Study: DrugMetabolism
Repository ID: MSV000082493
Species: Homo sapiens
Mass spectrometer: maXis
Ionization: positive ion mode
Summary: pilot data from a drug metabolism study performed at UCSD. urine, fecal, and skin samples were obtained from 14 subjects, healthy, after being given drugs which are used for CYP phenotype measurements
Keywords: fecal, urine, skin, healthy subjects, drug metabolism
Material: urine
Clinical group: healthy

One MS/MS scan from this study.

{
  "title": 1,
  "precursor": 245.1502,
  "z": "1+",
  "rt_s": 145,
  "peaks": [[130.0480,100,"C5H8NO3+"],[147.0752,59,"C5H11N2O3+"],[129.0641,43,"C5H9N2O2+"],[245.1505,32,"precursor"],[228.1235,14],[84.0414,9],[116.1058,9,"C6H14NO+"],[227.1387,9],[101.0677,8],[131.0526,6],[199.1429,6,"C10H19N2O2+"],[99.0770,5],[148.0749,5,"C9H10NO+"],[83.0581,4]]
}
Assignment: [M+H]+ of C11H20N2O4; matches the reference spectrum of CCCCCC(=O)NC(CCC(N)=O)C(=O)O.
